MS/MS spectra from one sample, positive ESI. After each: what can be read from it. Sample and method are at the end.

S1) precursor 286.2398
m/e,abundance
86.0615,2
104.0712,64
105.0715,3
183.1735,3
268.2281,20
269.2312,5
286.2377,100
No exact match. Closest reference: Thr-C12:0, CCCCCCCCCCCC(=O)NC(C(=O)O)C(C)O ([M+H]+ 302.2326), shifted by -15.9949 (-O). Formula C16H31NO3, [M+H]+. The formula is firmer than the structure. Eluted at 346 s.
Fragment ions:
  86.0615 C4H8NO+
  104.0712 C4H10NO2+
  105.0715 C8H9+
  183.1735 C12H23O+
  268.2281 C16H30NO2+ loss of H2O
  286.2377 C16H32NO3+ (precursor)

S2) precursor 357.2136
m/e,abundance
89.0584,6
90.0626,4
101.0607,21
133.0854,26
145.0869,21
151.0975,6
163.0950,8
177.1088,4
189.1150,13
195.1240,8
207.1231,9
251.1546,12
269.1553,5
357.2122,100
Ion C15H33O9+, likely [M+H]+ of C15H32O9; structure open. Eluted at 132 s.
Fragment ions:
  89.0584 C4H9O2+
  101.0607 C5H9O2+
  133.0854 C6H13O3+
  145.0869 C7H13O3+
  151.0975 C6H15O4+
  163.0950 C7H15O4+
  195.1240 C8H19O5+
  207.1231 C9H19O5+
  357.2122 C15H33O9+ (precursor)
Possible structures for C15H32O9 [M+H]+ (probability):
  0.08 1,3-bis[2-[2-(2-hydroxyethoxy)ethoxy]ethoxy]propan-2-ol, OCCOCCOCCOCC(O)COCCOCCOCCO
  0.08 OCCOCCOCC(COCCOCCO)OCCOCCO
  0.04 OCCOCCOCCOCCOCCOCCOCC(O)CO
  0.80 other

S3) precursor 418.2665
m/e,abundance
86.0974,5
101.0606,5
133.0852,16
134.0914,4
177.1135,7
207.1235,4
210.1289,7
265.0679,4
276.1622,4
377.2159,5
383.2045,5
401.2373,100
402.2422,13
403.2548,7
Ion formula C17H40NO10+; adduct and structure open. This ion alone may not settle the call. Eluted at 145 s.
Fragment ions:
  101.0606 C5H9O2+
  133.0852 C6H13O3+
  177.1135 C8H17O4+
  207.1235 C9H19O5+
  210.1289 C15H16N+
  401.2373 C17H37O10+ loss of NH3

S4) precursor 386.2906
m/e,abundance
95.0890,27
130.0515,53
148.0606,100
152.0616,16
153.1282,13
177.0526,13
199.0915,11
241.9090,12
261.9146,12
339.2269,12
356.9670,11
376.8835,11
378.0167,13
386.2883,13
Ion C21H40NO5+, likely [M+H]+ of C21H39NO5; structure open. Likely class: Carboxylic acids and derivatives. Eluted at 389 s.
Fragment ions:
  130.0515 C5H8NO3+
  148.0606 C5H10NO4+
  153.1282 C10H17O+
  386.2883 C21H40NO5+ (precursor)
Possible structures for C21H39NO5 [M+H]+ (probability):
  0.31 N-Palmitoyl glutamic acid, CCCCCCCCCCCCCCCC(=O)NC(CCC(=O)O)C(=O)O
  0.69 other

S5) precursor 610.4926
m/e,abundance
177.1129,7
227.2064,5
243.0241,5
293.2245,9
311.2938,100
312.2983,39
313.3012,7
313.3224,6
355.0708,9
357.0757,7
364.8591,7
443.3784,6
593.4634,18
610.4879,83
Ion formula C32H68NO9+; adduct and structure open. This ion alone may not settle the call. Eluted at 491 s.
Fragment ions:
  293.2245 C22H29+
  311.2938 C20H39O2+
  593.4634 C32H65O9+ loss of NH3
  610.4879 C32H68NO9+ (precursor)

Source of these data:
Sample origin: Homo sapiens
Instrument: maXis
Preparation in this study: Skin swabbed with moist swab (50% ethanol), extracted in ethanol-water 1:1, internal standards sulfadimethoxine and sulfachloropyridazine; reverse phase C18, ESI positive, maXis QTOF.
Method: C18 reverse phase, ESI positive, maXis
Material: facial skin swab
Extract: ethanol-water 1:1
Clinical group: healthy
Data set: Shiseido skin samples
Tags: skin, beauty products
